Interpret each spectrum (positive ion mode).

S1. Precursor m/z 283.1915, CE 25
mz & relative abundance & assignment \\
81.0706 & 480 & C6H9+ \\
89.0605 & 628 &  \\
95.0862 & 532 & C7H11+ \\
109.1019 & 532 & C8H13+ \\
121.1021 & 416 & C9H13+ \\
123.1176 & 370 & C9H15+ \\
133.0866 & 500 &  \\
247.1696 & 975 &  \\
265.1812 & 999 & C16H25O3+ (loss of H2O) \\
265.2172 & 663 &  \\
-> Ion formula C16H27O4+; adduct and structure open. Estimated probability 0.99. Eluted at 6.6 min.

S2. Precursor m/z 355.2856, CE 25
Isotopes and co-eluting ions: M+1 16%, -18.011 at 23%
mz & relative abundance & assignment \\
81.0708 & 246 & C6H9+ \\
83.0864 & 157 & C6H11+ \\
95.0865 & 340 & C7H11+ \\
97.1020 & 198 & C7H13+ \\
109.1021 & 233 & C8H13+ \\
123.1176 & 175 & C9H15+ \\
245.2266 & 208 &  \\
263.2369 & 212 &  \\
308.9005 & 184 &  \\
355.2868 & 999 & C21H39O4+ (precursor) \\
-> Ion formula C21H39O4+; adduct and structure open. Estimated probability 0.99. Eluted at 6.6 min.

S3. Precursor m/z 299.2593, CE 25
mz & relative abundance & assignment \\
81.0707 & 751 & C6H9+ \\
83.0866 & 988 & C6H11+ \\
95.0866 & 999 & C7H11+ \\
97.1020 & 888 & C7H13+ \\
109.1019 & 784 & C8H13+ \\
111.1175 & 513 & C8H15+ \\
245.2262 & 548 &  \\
257.1759 & 913 &  \\
263.2369 & 587 &  \\
299.2595 & 498 & C18H35O3+ (precursor) \\
-> Ion formula C18H35O3+; adduct and structure open. Likely class: Fatty Acyls. Estimated probability 1.00. Eluted at 6.6 min.

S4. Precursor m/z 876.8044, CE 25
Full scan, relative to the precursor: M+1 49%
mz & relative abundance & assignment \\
95.0863 & 132 & C7H11+ \\
106.9916 & 119 &  \\
144.8926 & 97 &  \\
184.0741 & 217 &  \\
197.2054 & 98 &  \\
197.2262 & 110 &  \\
344.2434 & 116 &  \\
575.0255 & 102 &  \\
577.5214 & 999 &  \\
603.5367 & 615 &  \\
-> [M+NH4]+ of TG 52:2, C55H102O6 (rule-based lipid annotation). Eluted at 6.6 min.

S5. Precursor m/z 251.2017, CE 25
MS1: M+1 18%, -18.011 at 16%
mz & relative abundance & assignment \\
81.0707 & 228 & C6H9+ \\
95.0864 & 313 & C7H11+ \\
98.9851 & 222 &  \\
107.0862 & 171 & C8H11+ \\
109.1020 & 195 & C8H13+ \\
121.1020 & 182 & C9H13+ \\
135.1175 & 187 & C10H15+ \\
215.1803 & 289 & C16H23+ (loss of 2 H2O) \\
233.1924 & 321 & C16H25O+ (loss of H2O) \\
251.2019 & 999 & C16H27O2+ (precursor) \\
-> Ion formula C16H27O2+; adduct and structure open. Estimated probability 1.00. Eluted at 6.6 min.

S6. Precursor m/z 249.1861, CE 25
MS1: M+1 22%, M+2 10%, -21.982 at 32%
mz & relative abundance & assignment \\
81.0707 & 196 & C6H9+ \\
93.0710 & 215 & C7H9+ \\
95.0864 & 204 & C7H11+ \\
133.1019 & 232 & C10H13+ \\
180.8950 & 212 &  \\
203.1806 & 270 & C15H23+ (loss of CH2O2) \\
221.1909 & 268 & C15H25O+ (loss of CO) \\
228.2058 & 174 &  \\
231.1753 & 195 & C16H23O+ (loss of H2O) \\
249.1863 & 999 & C16H25O2+ (precursor) \\
-> Ion formula C16H25O2+; adduct and structure open. Estimated probability 1.00. Eluted at 6.6 min.

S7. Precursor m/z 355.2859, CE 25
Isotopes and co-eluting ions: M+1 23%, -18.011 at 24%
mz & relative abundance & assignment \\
81.0710 & 235 & C6H9+ \\
95.0867 & 227 & C7H11+ \\
97.1020 & 174 & C7H13+ \\
109.1021 & 261 & C8H13+ \\
123.1175 & 155 & C9H15+ \\
245.2280 & 154 & C18H29+ \\
263.2381 & 157 & C18H31O+ (loss of C3H8O3) \\
299.2592 & 160 &  \\
308.9021 & 158 &  \\
355.2867 & 999 & C21H39O4+ (precursor) \\
-> Ion formula C21H39O4+; adduct and structure open. May be an in-source fragment. Estimated probability 1.00. Eluted at 6.7 min.

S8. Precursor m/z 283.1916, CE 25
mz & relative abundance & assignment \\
81.0709 & 550 & C6H9+ \\
89.0607 & 670 &  \\
95.0867 & 545 & C7H11+ \\
109.1021 & 370 & C8H13+ \\
121.1020 & 371 & C9H13+ \\
133.0870 & 437 &  \\
247.1705 & 999 & C16H23O2+ (loss of 2 H2O) \\
265.1809 & 925 &  \\
265.2175 & 795 &  \\
283.1949 & 344 & C16H27O4+ (precursor) \\
-> Ion formula C16H27O4+; adduct and structure open. Estimated probability 0.99. Eluted at 6.7 min.

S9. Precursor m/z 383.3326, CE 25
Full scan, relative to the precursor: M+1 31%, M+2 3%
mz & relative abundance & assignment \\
81.0708 & 34 & C6H9+ \\
95.0864 & 8 & C7H11+ \\
107.0496 & 7 & C7H7O+ \\
109.1020 & 7 & C8H13+ \\
157.1016 & 8 & C12H13+ \\
247.2433 & 11 & C18H31+ \\
305.2474 & 9 &  \\
341.2712 & 7 &  \\
365.3228 & 12 & C27H41+ (loss of H2O) \\
383.3323 & 999 & C27H43O+ (precursor) \\
-> Ion formula C27H43O+; adduct and structure open. Likely class: Steroids and steroid derivatives. Estimated probability 1.00. Eluted at 6.7 min.

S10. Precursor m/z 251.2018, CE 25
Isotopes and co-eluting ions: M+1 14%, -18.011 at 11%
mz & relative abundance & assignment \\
81.0708 & 229 & C6H9+ \\
95.0866 & 321 & C7H11+ \\
98.9851 & 305 &  \\
107.0866 & 161 & C8H11+ \\
109.1020 & 207 & C8H13+ \\
121.1024 & 269 & C9H13+ \\
133.1025 & 173 & C10H13+ \\
215.1805 & 277 & C16H23+ (loss of 2 H2O) \\
233.1917 & 317 & C16H25O+ (loss of H2O) \\
251.2023 & 999 & C16H27O2+ (precursor) \\
-> Ion formula C16H27O2+; adduct and structure open. Estimated probability 1.00. Eluted at 6.7 min.

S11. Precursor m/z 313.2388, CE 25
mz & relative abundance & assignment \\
81.0708 & 505 & C6H9+ \\
83.0866 & 419 & C6H11+ \\
90.9778 & 441 &  \\
95.0865 & 710 & C7H11+ \\
97.1021 & 428 & C7H13+ \\
109.1021 & 504 & C8H13+ \\
217.1960 & 296 & C16H25+ (loss of C2H8O4) \\
271.2276 & 939 &  \\
277.2172 & 692 &  \\
295.2280 & 999 & C18H31O3+ (loss of H2O) \\
-> Ion formula C18H33O4+; adduct and structure open. Estimated probability 1.00. Eluted at 6.8 min.

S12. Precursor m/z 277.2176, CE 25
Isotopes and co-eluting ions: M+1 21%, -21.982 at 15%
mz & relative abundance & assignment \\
95.0864 & 109 & C7H11+ \\
119.0864 & 141 & C9H11+ \\
121.1020 & 82 & C9H13+ \\
133.1021 & 161 & C10H13+ \\
147.1176 & 97 & C11H15+ \\
165.0918 & 131 & C10H13O2+ \\
231.2119 & 317 & C17H27+ (loss of CH2O2) \\
249.2216 & 150 &  \\
259.2061 & 170 &  \\
277.2171 & 999 & C18H29O2+ (precursor) \\
-> Ion formula C18H29O2+; adduct and structure open. Estimated probability 1.00. Eluted at 6.8 min.

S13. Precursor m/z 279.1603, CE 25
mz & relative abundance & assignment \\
80.9488 & 179 &  \\
81.0708 & 101 & C6H9+ \\
95.0864 & 113 & C7H11+ \\
107.0863 & 45 & C8H11+ \\
109.1021 & 74 & C8H13+ \\
121.1018 & 80 & C9H13+ \\
123.1174 & 54 & C9H15+ \\
135.1179 & 52 & C10H15+ \\
149.0240 & 999 & C8H5O3+ \\
261.2218 & 84 &  \\
-> Likely formula C16H22O4 ([M+H]+, ion C16H23O4+). Likely class: Benzene and substituted derivatives. Estimated probability 0.88. Eluted at 6.8 min.
Possible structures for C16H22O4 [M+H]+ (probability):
  Dibutyl phthalate, CCCCOC(=O)c1ccccc1C(=O)OCCCC: 27%
  Diisobutyl phthalate, CC(C)COC(=O)c1ccccc1C(=O)OCC(C)C: 6%
  Octyl hydrogen phthalate, CCCCCCCCOC(=O)c1ccccc1C(=O)O: 5%
  2-O-butan-2-yl 1-O-butyl benzene-1,2-dicarboxylate, CCCCOC(=O)c1ccccc1C(=O)OC(C)CC: 4%
  not listed: 58%

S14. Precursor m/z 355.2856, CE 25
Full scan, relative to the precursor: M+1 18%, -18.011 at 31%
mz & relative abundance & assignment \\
81.0707 & 210 & C6H9+ \\
83.0868 & 189 & C6H11+ \\
95.0864 & 297 & C7H11+ \\
97.1021 & 192 & C7H13+ \\
109.1019 & 226 & C8H13+ \\
123.1175 & 170 & C9H15+ \\
245.2274 & 155 & C18H29+ \\
263.2360 & 189 &  \\
308.9009 & 176 &  \\
355.2874 & 999 & C21H39O4+ (precursor) \\
-> Ion formula C21H39O4+; adduct and structure open. May be an in-source fragment. Estimated probability 1.00. Eluted at 6.8 min.

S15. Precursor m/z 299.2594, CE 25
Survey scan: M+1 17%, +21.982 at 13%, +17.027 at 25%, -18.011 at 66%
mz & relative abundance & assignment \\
81.0708 & 765 & C6H9+ \\
83.0865 & 999 & C6H11+ \\
95.0865 & 829 & C7H11+ \\
97.1021 & 629 & C7H13+ \\
109.1020 & 700 & C8H13+ \\
111.1175 & 424 & C8H15+ \\
164.9214 & 489 &  \\
245.2279 & 644 & C18H29+ (loss of 3 H2O) \\
257.1751 & 925 &  \\
270.9222 & 511 &  \\
-> Ion formula C18H35O3+; adduct and structure open. Estimated probability 1.00. Eluted at 6.8 min.

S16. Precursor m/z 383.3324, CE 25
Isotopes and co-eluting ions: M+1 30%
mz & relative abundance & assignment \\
81.0709 & 33 & C6H9+ \\
90.9776 & 7 &  \\
95.0866 & 9 & C7H11+ \\
107.0493 & 7 & C7H7O+ \\
157.1019 & 9 & C12H13+ \\
164.9204 & 6 &  \\
247.2438 & 10 & C18H31+ \\
341.2710 & 7 &  \\
365.3198 & 9 &  \\
383.3320 & 999 & C27H43O+ (precursor) \\
-> Ion formula C27H43O+; adduct and structure open. Likely class: Steroids and steroid derivatives. Estimated probability 1.00. Eluted at 6.8 min.

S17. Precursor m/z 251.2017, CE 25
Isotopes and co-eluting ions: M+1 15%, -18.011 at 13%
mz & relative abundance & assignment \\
81.0709 & 264 & C6H9+ \\
95.0864 & 224 & C7H11+ \\
98.9851 & 315 &  \\
109.1022 & 167 & C8H13+ \\
121.1020 & 274 & C9H13+ \\
133.1022 & 194 & C10H13+ \\
135.1177 & 143 & C10H15+ \\
215.1807 & 334 & C16H23+ (loss of 2 H2O) \\
233.1921 & 308 & C16H25O+ (loss of H2O) \\
251.2026 & 999 & C16H27O2+ (precursor) \\
-> Ion formula C16H27O2+; adduct and structure open. Estimated probability 1.00. Eluted at 6.8 min.

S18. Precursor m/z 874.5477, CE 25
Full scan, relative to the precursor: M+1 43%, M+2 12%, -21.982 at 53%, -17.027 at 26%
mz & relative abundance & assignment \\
81.0709 & 58 & C6H9+ \\
95.0864 & 51 & C7H11+ \\
110.9265 & 51 &  \\
237.2227 & 64 & C16H29O+ \\
311.2599 & 390 & C19H35O3+ \\
575.5014 & 129 &  \\
577.5188 & 100 &  \\
597.4915 & 999 &  \\
601.5178 & 126 &  \\
691.4701 & 109 &  \\
-> [M+NH4]+ of PI 36:5, C45H77O13P (rule-based lipid annotation). Eluted at 6.8 min.

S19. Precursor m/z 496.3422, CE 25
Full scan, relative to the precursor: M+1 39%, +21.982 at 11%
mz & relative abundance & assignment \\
89.0605 & 274 &  \\
104.1080 & 612 & C5H14NO+ \\
133.0866 & 270 &  \\
177.1124 & 117 &  \\
184.0740 & 999 & C5H15NO4P+ \\
283.1752 & 266 &  \\
426.0766 & 95 &  \\
478.3258 & 152 &  \\
496.3400 & 402 & C24H51NO7P+ (precursor) \\
-> Lipid: LPC 16:0 (C24H50NO7P, [M+H]+). Eluted at 6.9 min.

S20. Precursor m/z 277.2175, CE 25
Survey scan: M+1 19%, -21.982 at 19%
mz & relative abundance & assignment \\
81.0710 & 104 & C6H9+ \\
95.0864 & 99 & C7H11+ \\
119.0863 & 124 & C9H11+ \\
121.1019 & 99 & C9H13+ \\
133.1015 & 174 & C10H13+ \\
135.1173 & 97 & C10H15+ \\
231.2121 & 310 & C17H27+ (loss of CH2O2) \\
249.2224 & 145 & C17H29O+ (loss of CO) \\
259.2059 & 202 &  \\
277.2170 & 999 & C18H29O2+ (precursor) \\
-> Ion formula C18H29O2+; adduct and structure open. Estimated probability 1.00. Eluted at 6.9 min.

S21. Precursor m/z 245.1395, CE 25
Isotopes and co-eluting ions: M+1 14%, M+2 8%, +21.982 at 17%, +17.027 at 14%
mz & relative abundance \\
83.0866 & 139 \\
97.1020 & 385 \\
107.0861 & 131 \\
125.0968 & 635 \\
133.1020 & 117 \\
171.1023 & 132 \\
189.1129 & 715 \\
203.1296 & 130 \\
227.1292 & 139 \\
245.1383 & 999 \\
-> Unassigned. Eluted at 6.9 min.

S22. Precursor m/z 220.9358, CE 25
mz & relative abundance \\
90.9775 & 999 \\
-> Unknown. Eluted at 6.9 min.

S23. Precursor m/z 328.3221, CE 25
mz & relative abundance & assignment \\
81.0708 & 62 & C6H9+ \\
90.0923 & 97 & C4H12NO+ \\
95.0863 & 80 & C7H11+ \\
109.1022 & 69 & C8H13+ \\
272.2296 & 60 &  \\
275.2017 & 73 &  \\
283.2648 & 455 & C18H35O2+ (loss of C2H7N) \\
293.2122 & 115 &  \\
311.2242 & 83 &  \\
328.3219 & 999 & C20H42NO2+ (precursor) \\
-> Ion formula C20H42NO2+; adduct and structure open. Estimated probability 0.99. Eluted at 6.9 min.
Possible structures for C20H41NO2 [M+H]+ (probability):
  2-(dimethylamino)ethyl hexadecanoate, CCCCCCCCCCCCCCCC(=O)OCCN(C)C: 25%
  1-(dimethylamino)ethyl hexadecanoate, CCCCCCCCCCCCCCCC(=O)OC(C)N(C)C: 7%
  N-ethyl-N-(2-hydroxyethyl)hexadecanamide, CCCCCCCCCCCCCCCC(=O)N(CC)CCO: 6%
  not listed: 62%

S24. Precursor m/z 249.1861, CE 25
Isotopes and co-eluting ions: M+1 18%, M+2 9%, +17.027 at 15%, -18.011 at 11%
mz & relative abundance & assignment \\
81.0708 & 190 & C6H9+ \\
93.0708 & 219 & C7H9+ \\
95.0866 & 183 & C7H11+ \\
119.0860 & 172 & C9H11+ \\
135.1174 & 144 & C10H15+ \\
180.8942 & 154 &  \\
203.1807 & 232 & C15H23+ (loss of CH2O2) \\
221.1911 & 303 & C15H25O+ (loss of CO) \\
231.1761 & 203 & C16H23O+ (loss of H2O) \\
249.1864 & 999 & C16H25O2+ (precursor) \\
-> Ion formula C16H25O2+; adduct and structure open. Estimated probability 1.00. Eluted at 6.9 min.

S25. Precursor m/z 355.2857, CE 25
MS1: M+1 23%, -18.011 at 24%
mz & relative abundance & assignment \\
81.0707 & 244 & C6H9+ \\
83.0864 & 221 & C6H11+ \\
95.0863 & 283 & C7H11+ \\
97.1022 & 207 & C7H13+ \\
109.1019 & 247 & C8H13+ \\
123.1179 & 213 & C9H15+ \\
245.2268 & 183 &  \\
263.2370 & 210 &  \\
308.9019 & 187 &  \\
355.2874 & 999 & C21H39O4+ (precursor) \\
-> Ion formula C21H39O4+; adduct and structure open. Estimated probability 1.00. Eluted at 6.9 min.

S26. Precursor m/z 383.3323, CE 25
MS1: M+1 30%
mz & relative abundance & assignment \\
81.0708 & 29 & C6H9+ \\
95.0862 & 8 & C7H11+ \\
107.0499 & 7 & C7H7O+ \\
109.1016 & 7 & C8H13+ \\
157.1021 & 10 & C12H13+ \\
164.9219 & 7 &  \\
247.2431 & 7 & C18H31+ \\
341.2705 & 5 &  \\
365.3218 & 7 &  \\
383.3321 & 999 & C27H43O+ (precursor) \\
-> Ion formula C27H43O+; adduct and structure open. Likely class: Steroids and steroid derivatives. Estimated probability 1.00. Eluted at 6.9 min.

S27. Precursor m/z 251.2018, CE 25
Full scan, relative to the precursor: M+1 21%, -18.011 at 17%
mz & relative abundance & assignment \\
81.0710 & 194 & C6H9+ \\
93.0708 & 170 & C7H9+ \\
95.0864 & 317 & C7H11+ \\
98.9850 & 297 &  \\
107.0866 & 185 & C8H11+ \\
109.1019 & 215 & C8H13+ \\
121.1021 & 204 & C9H13+ \\
215.1808 & 299 & C16H23+ (loss of 2 H2O) \\
233.1911 & 306 & C16H25O+ (loss of H2O) \\
251.2019 & 999 & C16H27O2+ (precursor) \\
-> Ion formula C16H27O2+; adduct and structure open. Estimated probability 1.00. Eluted at 7.0 min.

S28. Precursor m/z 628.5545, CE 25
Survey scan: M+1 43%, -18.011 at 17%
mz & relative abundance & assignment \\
89.0606 & 254 &  \\
95.0863 & 207 & C7H11+ \\
133.0865 & 333 &  \\
313.2735 & 999 &  \\
355.0699 & 210 &  \\
355.2097 & 298 &  \\
355.2892 & 704 &  \\
439.3836 & 220 &  \\
575.5062 & 282 & C37H67O4+ (loss of 2 H2O + NH3) \\
593.5118 & 451 &  \\
-> [M+NH4]+ of TG 34:0, C37H70O6 (rule-based lipid annotation). Eluted at 7.0 min.

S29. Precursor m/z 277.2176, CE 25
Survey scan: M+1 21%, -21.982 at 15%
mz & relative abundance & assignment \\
119.0862 & 136 & C9H11+ \\
133.1020 & 175 & C10H13+ \\
135.1172 & 103 & C10H15+ \\
147.1173 & 97 & C11H15+ \\
165.0918 & 112 & C10H13O2+ \\
231.2119 & 255 & C17H27+ (loss of CH2O2) \\
241.1962 & 105 & C18H25+ (loss of 2 H2O) \\
249.2227 & 173 & C17H29O+ (loss of CO) \\
259.2069 & 174 & C18H27O+ (loss of H2O) \\
277.2172 & 999 & C18H29O2+ (precursor) \\
-> Ion formula C18H29O2+; adduct and structure open. Estimated probability 1.00. Eluted at 7.0 min.

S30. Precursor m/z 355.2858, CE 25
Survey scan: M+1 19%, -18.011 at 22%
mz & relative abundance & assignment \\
81.0710 & 238 & C6H9+ \\
83.0863 & 158 & C6H11+ \\
95.0863 & 308 & C7H11+ \\
97.1018 & 198 & C7H13+ \\
109.1022 & 236 & C8H13+ \\
123.1177 & 135 & C9H15+ \\
263.2384 & 162 & C18H31O+ (loss of C3H8O3) \\
299.2592 & 127 &  \\
308.9008 & 172 &  \\
355.2867 & 999 & C21H39O4+ (precursor) \\
-> Ion formula C21H39O4+; adduct and structure open. Estimated probability 0.99. Eluted at 7.0 min.

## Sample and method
Species: Mus musculus
MS platform: Thermo Q Exactive Plus Orbitrap
Study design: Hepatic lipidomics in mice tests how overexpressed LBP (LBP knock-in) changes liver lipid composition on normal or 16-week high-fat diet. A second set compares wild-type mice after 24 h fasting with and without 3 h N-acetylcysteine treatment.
Material: liver
Treatment: normal diet
Method: positive mode, reversed phase C18
Genotype: LBP overexpression knock-in (LBP KI/KI)
Time: 16 weeks
Title: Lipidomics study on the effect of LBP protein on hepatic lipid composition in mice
